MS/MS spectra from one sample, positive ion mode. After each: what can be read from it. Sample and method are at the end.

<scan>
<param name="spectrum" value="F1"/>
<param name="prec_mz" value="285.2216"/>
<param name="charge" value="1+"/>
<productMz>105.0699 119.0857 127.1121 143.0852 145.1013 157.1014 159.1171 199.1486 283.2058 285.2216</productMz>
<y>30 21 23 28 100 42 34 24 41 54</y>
<label>"C8H9+ loss of C12H20O" "C9H11+ loss of C11H18O" "" "" "" "" "" "" "" "precursor"</label>
</scan>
The ion is C20H29O+. Confidence 1.00. Eluted at 1124 s.

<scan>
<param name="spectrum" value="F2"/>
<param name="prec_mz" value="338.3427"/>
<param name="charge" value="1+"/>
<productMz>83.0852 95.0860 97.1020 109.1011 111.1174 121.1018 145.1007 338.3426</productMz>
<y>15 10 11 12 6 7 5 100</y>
<label>"C6H11+" "C7H11+" "" "C8H13+" "C8H15+" "" "" "precursor"</label>
</scan>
The ion is C22H44NO+. Likely class: Fatty Acyls. Confidence 1.00. Eluted at 1151 s.

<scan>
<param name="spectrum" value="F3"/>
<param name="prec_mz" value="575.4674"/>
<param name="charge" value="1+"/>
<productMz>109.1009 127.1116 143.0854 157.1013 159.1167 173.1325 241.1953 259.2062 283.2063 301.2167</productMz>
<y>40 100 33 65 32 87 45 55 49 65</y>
<label>"C8H13+" "" "" "" "" "" "C18H25+" "C18H27O+" "C20H27O+" "C20H29O2+"</label>
</scan>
The ion is C36H63O5+. Confidence 0.96. Eluted at 1284 s.

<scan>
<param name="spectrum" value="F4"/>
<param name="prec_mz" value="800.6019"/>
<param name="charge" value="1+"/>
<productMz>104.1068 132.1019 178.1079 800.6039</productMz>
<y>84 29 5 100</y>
<label>"C5H14NO+" "C6H14NO2+" "" "precursor"</label>
</scan>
Ion formula probably C48H82NO8+. Eluted at 1264 s.

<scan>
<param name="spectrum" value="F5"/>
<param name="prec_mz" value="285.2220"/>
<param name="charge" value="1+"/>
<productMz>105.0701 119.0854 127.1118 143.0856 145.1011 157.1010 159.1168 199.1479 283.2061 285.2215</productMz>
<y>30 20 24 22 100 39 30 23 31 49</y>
<label>"C8H9+ loss of C12H20O" "C9H11+ loss of C11H18O" "" "" "" "" "" "" "" "precursor"</label>
</scan>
The ion is C20H29O+. Confidence 1.00. Eluted at 1139 s.

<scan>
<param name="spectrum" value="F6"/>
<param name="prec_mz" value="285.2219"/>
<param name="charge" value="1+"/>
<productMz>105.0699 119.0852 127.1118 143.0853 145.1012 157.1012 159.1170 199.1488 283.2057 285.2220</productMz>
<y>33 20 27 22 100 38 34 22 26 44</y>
<label>"C8H9+ loss of C12H20O" "C9H11+ loss of C11H18O" "" "" "" "" "" "" "" "precursor"</label>
</scan>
The ion is C20H29O+. Confidence 1.00. Eluted at 1169 s.

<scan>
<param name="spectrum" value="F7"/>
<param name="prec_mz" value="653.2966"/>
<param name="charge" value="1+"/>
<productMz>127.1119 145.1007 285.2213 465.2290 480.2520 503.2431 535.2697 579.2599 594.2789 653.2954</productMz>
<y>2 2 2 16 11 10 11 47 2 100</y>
<label>"" "" "C20H29O+" "" "C32H34NO3+ loss of C5H7N3O4" "" "" "C34H35N4O5+ loss of C3H6O2" "" "precursor"</label>
</scan>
Ion C37H41N4O7+, likely [M+H]+ of C37H40N4O7; structure open. Likely class: Tetrapyrroles and derivatives. Confidence 0.93. Eluted at 1120 s.
Possible structures for C37H40N4O7 [M+H]+ (probability): C=Cc1c(C)c2cc3nc(c4c5nc(cc6[nH]c(cc1[nH]2)c(C)c6CC)C(C)=C5C(=O)OC4(OC)C(=O)OC)C(CCC(=O)OC)C3C, p=0.30; C=Cc1c2[nH]c(c1C)C=C1N=C(C(=C(O)C(=O)OC)C3=NC(=CC4=NC(=C2)C(C)=C4CC)C(C)=C3C(=O)OC)C(CCC(=O)OC)C1C, p=0.24; CCC1=C(C=O)c2cc3[nH]c(cc4nc(c5c6[nH]c(cc1n2)c(C)c6C(=O)C5(OC)C(=O)OC)C(CCC(=O)OC)C4C)c(C)c3CC (in silico), p=0.03; something else, p=0.43

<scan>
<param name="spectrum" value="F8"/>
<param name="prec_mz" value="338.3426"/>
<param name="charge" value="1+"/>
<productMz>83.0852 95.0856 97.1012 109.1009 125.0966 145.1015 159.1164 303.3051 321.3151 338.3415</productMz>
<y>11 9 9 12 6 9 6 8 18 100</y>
<label>"C6H11+" "C7H11+" "C7H13+" "C8H13+" "C8H13O+" "" "" "C22H39+ loss of H2O + NH3" "C22H41O+ loss of NH3" "precursor"</label>
</scan>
The ion is C22H44NO+. Likely class: Fatty Acyls. Confidence 1.00. Eluted at 1148 s.

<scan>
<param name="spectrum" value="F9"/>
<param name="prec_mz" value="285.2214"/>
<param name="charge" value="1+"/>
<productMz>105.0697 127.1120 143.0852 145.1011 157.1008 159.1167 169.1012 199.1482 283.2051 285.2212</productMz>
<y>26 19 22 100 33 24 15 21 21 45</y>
<label>"C8H9+ loss of C12H20O" "" "" "" "" "" "" "" "" "precursor"</label>
</scan>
The ion is C20H29O+. Confidence 1.00. Eluted at 1094 s.

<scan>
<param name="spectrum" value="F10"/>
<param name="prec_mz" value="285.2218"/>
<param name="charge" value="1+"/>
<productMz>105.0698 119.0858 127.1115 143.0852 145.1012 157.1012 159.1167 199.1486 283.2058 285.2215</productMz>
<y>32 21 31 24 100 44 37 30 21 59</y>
<label>"C8H9+ loss of C12H20O" "C9H11+ loss of C11H18O" "" "" "" "" "" "" "" "precursor"</label>
</scan>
The ion is C20H29O+. Confidence 1.00. Eluted at 1152 s.

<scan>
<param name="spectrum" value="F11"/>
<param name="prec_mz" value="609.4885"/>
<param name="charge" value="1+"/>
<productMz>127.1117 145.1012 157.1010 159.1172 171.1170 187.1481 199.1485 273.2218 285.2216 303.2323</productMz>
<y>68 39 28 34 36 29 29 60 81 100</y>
<label>"" "" "" "" "" "" "" "C19H29O+" "C20H29O+" "C20H31O2+"</label>
</scan>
The ion is C40H65O4+. Likely class: Prenol lipids. Confidence 0.95. Eluted at 1116 s.

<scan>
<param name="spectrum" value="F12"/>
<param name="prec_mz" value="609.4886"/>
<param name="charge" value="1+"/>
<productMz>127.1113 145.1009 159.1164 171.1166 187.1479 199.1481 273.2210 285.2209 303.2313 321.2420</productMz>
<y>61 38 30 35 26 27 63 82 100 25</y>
<label>"" "" "" "" "" "" "C19H29O+" "C20H29O+" "C20H31O2+" "C20H33O3+"</label>
</scan>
The ion is C40H65O4+. Likely class: Prenol lipids. Confidence 0.95. Eluted at 1114 s.

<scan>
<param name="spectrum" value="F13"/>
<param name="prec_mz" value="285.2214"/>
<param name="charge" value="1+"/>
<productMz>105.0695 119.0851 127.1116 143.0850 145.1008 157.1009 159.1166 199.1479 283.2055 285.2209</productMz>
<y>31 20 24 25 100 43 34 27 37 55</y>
<label>"C8H9+ loss of C12H20O" "C9H11+ loss of C11H18O" "" "" "" "" "" "" "" "precursor"</label>
</scan>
The ion is C20H29O+. Confidence 1.00. Eluted at 1123 s.

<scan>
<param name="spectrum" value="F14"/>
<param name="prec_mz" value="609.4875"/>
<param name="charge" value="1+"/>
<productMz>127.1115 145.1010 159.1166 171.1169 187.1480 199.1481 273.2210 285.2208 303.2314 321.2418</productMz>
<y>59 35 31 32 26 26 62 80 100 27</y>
<label>"" "" "" "" "" "" "C19H29O+" "C20H29O+" "C20H31O2+" "C20H33O3+"</label>
</scan>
The ion is C40H65O4+. Likely class: Prenol lipids. Confidence 0.95. Eluted at 1115 s.

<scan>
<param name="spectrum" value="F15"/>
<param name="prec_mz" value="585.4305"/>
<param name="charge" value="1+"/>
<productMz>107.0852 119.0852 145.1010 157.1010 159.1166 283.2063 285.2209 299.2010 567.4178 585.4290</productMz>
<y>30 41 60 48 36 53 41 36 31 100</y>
<label>"C8H11+" "C9H11+" "" "" "" "C20H27O+" "C20H29O+" "C20H27O2+" "C40H55O2+ loss of H2O" "precursor"</label>
</scan>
Ion C40H57O3+, likely [M+H]+ of C40H56O3; structure open. Likely class: Prenol lipids. Confidence 0.74. Eluted at 1094 s.
Possible structures for C40H56O3 [M+H]+ (probability): capsanthin, CC(C=CC=C(C)C=CC(=O)C1(C)CC(O)CC1(C)C)=CC=CC=C(C)C=CC=C(C)C=CC1=C(C)CC(O)CC1(C)C, p=0.15; Lutein 5,6-epoxide, CC(C=CC=C(C)C=CC1C(C)=CC(O)CC1(C)C)=CC=CC=C(C)C=CC=C(C)C=CC12OC1(C)CC(O)CC2(C)C, p=0.14; Flavoxanthin, CC(C=CC=C(C)C=CC1C(C)=CC(O)CC1(C)C)=CC=CC=C(C)C=CC=C(C)C1C=C2C(C)(C)CC(O)CC2(C)O1, p=0.04; something else, p=0.67

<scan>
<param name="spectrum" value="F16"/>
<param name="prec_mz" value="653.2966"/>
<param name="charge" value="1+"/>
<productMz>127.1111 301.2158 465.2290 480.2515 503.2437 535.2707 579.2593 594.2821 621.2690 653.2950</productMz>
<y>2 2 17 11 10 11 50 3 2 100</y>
<label>"" "" "" "C32H34NO3+ loss of C5H7N3O4" "" "" "C34H35N4O5+ loss of C3H6O2" "" "C36H37N4O6+ loss of CH4O" "precursor"</label>
</scan>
Ion C37H41N4O7+, likely [M+H]+ of C37H40N4O7; structure open. Likely class: Tetrapyrroles and derivatives. Confidence 0.94. Eluted at 1121 s.
Possible structures for C37H40N4O7 [M+H]+ (probability): C=Cc1c(C)c2cc3nc(c4c5nc(cc6[nH]c(cc1[nH]2)c(C)c6CC)C(C)=C5C(=O)OC4(OC)C(=O)OC)C(CCC(=O)OC)C3C, p=0.30; C=Cc1c2[nH]c(c1C)C=C1N=C(C(=C(O)C(=O)OC)C3=NC(=CC4=NC(=C2)C(C)=C4CC)C(C)=C3C(=O)OC)C(CCC(=O)OC)C1C, p=0.24; CCC1=C(C=O)c2cc3[nH]c(cc4nc(c5c6[nH]c(cc1n2)c(C)c6C(=O)C5(OC)C(=O)OC)C(CCC(=O)OC)C4C)c(C)c3CC (in silico), p=0.03; something else, p=0.43

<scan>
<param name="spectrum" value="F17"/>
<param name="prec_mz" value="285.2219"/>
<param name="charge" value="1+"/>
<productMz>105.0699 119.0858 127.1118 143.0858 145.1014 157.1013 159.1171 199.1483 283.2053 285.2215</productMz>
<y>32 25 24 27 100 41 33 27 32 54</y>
<label>"C8H9+ loss of C12H20O" "C9H11+ loss of C11H18O" "" "" "" "" "" "" "" "precursor"</label>
</scan>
The ion is C20H29O+. Confidence 1.00. Eluted at 1138 s.

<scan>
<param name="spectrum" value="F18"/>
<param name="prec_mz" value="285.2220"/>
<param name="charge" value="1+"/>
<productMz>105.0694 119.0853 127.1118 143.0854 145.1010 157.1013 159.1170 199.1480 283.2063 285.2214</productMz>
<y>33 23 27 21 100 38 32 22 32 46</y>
<label>"C8H9+ loss of C12H20O" "C9H11+ loss of C11H18O" "" "" "" "" "" "" "" "precursor"</label>
</scan>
The ion is C20H29O+. Confidence 1.00. Eluted at 1167 s.

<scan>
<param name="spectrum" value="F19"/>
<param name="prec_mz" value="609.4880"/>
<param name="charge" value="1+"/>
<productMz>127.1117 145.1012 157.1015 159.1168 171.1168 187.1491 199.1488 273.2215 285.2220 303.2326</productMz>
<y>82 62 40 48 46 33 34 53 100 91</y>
<label>"" "" "" "" "" "" "" "C19H29O+" "C20H29O+" "C20H31O2+"</label>
</scan>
The ion is C40H65O4+. Likely class: Prenol lipids. Confidence 0.95. Eluted at 1119 s.

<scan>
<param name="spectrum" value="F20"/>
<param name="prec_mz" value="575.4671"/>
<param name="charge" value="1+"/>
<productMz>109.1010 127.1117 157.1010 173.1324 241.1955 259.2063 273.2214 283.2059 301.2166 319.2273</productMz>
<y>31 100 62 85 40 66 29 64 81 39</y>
<label>"C8H13+" "" "" "" "C18H25+" "C18H27O+" "C19H29O+" "C20H27O+" "C20H29O2+" "C20H31O3+"</label>
</scan>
The ion is C36H63O5+. Confidence 0.96. Eluted at 1283 s.

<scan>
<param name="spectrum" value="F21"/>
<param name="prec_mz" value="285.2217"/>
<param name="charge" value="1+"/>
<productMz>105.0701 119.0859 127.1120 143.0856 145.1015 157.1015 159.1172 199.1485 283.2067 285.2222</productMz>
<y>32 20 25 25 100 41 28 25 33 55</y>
<label>"C8H9+ loss of C12H20O" "C9H11+ loss of C11H18O" "" "" "" "" "" "" "" "precursor"</label>
</scan>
The ion is C20H29O+. Confidence 1.00. Eluted at 1109 s.

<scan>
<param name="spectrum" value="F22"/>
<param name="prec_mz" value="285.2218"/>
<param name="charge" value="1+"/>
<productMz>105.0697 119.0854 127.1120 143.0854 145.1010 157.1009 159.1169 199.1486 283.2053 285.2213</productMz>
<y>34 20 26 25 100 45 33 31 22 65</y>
<label>"C8H9+ loss of C12H20O" "C9H11+ loss of C11H18O" "" "" "" "" "" "" "" "precursor"</label>
</scan>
The ion is C20H29O+. Confidence 1.00. Eluted at 1155 s.

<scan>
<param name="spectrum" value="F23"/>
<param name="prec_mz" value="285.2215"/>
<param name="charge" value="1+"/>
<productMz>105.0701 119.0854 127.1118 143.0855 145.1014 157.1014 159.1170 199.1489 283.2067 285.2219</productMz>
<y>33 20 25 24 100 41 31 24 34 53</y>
<label>"C8H9+ loss of C12H20O" "C9H11+ loss of C11H18O" "" "" "" "" "" "" "" "precursor"</label>
</scan>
The ion is C20H29O+. Confidence 1.00. Eluted at 1110 s.

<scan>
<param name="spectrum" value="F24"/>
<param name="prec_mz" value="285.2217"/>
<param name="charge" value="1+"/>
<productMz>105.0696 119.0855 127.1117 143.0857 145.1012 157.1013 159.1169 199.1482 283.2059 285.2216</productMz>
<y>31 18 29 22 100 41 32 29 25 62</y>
<label>"C8H9+ loss of C12H20O" "C9H11+ loss of C11H18O" "" "" "" "" "" "" "" "precursor"</label>
</scan>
The ion is C20H29O+. Confidence 1.00. Eluted at 1154 s.

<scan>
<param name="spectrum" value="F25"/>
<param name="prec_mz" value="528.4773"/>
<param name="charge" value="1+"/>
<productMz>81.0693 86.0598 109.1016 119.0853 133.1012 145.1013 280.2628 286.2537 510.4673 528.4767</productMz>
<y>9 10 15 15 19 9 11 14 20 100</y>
<label>"C6H9+" "C4H8NO+" "C8H13+" "C9H11+" "" "" "C18H34NO+" "" "C35H60NO+ loss of H2O" "precursor"</label>
</scan>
Ion formula probably C35H62NO2+. Confidence 0.79. Eluted at 1273 s.
Possible structures for C35H58O2 [M+NH4]+ (probability): CCCCCCCC(=O)OC1CCC(C)=C(C=CC2=CCCC3(C)C2CCC3C(C)CCCC(C)C)C1, p=0.16; C=C1CCC(OC(=O)CCCCCCC)CC1=CC=C1CCCC2(C)C1CCC2C(C)CCCC(C)C, p=0.12; something else, p=0.72

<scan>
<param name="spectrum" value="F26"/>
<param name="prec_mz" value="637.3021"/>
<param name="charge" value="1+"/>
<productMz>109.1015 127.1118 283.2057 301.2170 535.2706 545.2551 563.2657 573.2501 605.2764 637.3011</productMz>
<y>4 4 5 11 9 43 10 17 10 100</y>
<label>"C8H13+" "" "C20H27O+" "" "" "C34H33N4O3+ loss of C3H8O3" "C34H35N4O4+ loss of C3H6O2" "C35H33N4O4+ loss of C2H8O2" "C36H37N4O5+ loss of CH4O" "precursor"</label>
</scan>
Ion C37H41N4O6+, likely [M+H]+ of C37H40N4O6; structure open. Likely class: Tetrapyrroles and derivatives. Confidence 0.92. Eluted at 1104 s.
Possible structures for C37H40N4O6 [M+H]+ (probability): C=Cc1c(C)c2cc3nc(c(CC(=O)OC)c4[nH]c(cc5nc(cc1[nH]2)C(C)=C5CC)c(C)c4C(=O)OC)C(CCC(=O)OC)=C3C (in silico), p=0.08; C=Cc1cc2cc3[nH]c(cc4nc(cc5nc(cc1[nH]2)C(C)=C5CCC(=O)OC)C(CCC(=O)OC)=C4C)c(C)c3CCC(=O)OC, p=0.03; something else, p=0.89

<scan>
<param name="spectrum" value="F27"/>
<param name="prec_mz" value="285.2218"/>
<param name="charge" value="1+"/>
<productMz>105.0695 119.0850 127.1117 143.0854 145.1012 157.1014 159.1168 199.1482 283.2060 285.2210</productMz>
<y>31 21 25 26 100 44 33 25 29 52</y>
<label>"C8H9+ loss of C12H20O" "C9H11+ loss of C11H18O" "" "" "" "" "" "" "" "precursor"</label>
</scan>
The ion is C20H29O+. Confidence 1.00. Eluted at 1140 s.

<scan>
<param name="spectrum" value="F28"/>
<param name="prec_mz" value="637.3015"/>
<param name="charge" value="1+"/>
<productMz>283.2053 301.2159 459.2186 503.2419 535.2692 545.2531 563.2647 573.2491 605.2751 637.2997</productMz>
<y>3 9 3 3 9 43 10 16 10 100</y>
<label>"C20H27O+" "C20H29O2+" "" "" "C33H35N4O3+ loss of C4H6O3" "C34H33N4O3+ loss of C3H8O3" "C34H35N4O4+ loss of C3H6O2" "C35H33N4O4+ loss of C2H8O2" "C36H37N4O5+ loss of CH4O" "precursor"</label>
</scan>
Ion C37H41N4O6+, likely [M+H]+ of C37H40N4O6; structure open. Likely class: Tetrapyrroles and derivatives. Confidence 0.94. Eluted at 1103 s.
Possible structures for C37H40N4O6 [M+H]+ (probability): C=Cc1c(C)c2cc3nc(c(CC(=O)OC)c4nc(cc5[nH]c(cc1[nH]2)c(C)c5CC)C(C)=C4C(=O)OC)C(=CCC(=O)OC)C3C, p=0.26; C=Cc1c(C)c2cc3nc(c(CCC(=O)OC)c4nc(cc5[nH]c(cc1[nH]2)c(C)c5CC)C(C)=C4C(=O)OC)C(CCC(=O)O)=C3C, p=0.03; something else, p=0.71

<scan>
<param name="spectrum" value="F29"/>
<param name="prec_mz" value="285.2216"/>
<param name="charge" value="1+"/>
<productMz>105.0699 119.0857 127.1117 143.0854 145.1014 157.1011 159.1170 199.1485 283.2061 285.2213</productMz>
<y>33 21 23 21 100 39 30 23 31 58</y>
<label>"C8H9+ loss of C12H20O" "C9H11+ loss of C11H18O" "" "" "" "" "" "" "" "precursor"</label>
</scan>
The ion is C20H29O+. Confidence 1.00. Eluted at 1107 s.

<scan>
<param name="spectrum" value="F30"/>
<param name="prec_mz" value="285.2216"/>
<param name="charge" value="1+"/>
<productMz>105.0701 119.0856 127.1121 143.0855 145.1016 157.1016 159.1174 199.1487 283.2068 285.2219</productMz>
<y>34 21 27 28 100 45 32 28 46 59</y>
<label>"C8H9+ loss of C12H20O" "C9H11+ loss of C11H18O" "" "" "" "" "" "" "" "precursor"</label>
</scan>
The ion is C20H29O+. Confidence 1.00. Eluted at 1125 s.

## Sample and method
Sample origin: Dictyota pinnatifida
MS platform: impact II
Preparation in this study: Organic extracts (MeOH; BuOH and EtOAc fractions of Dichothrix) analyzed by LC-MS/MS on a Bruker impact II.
Title: Sea Urchin Feeding studies
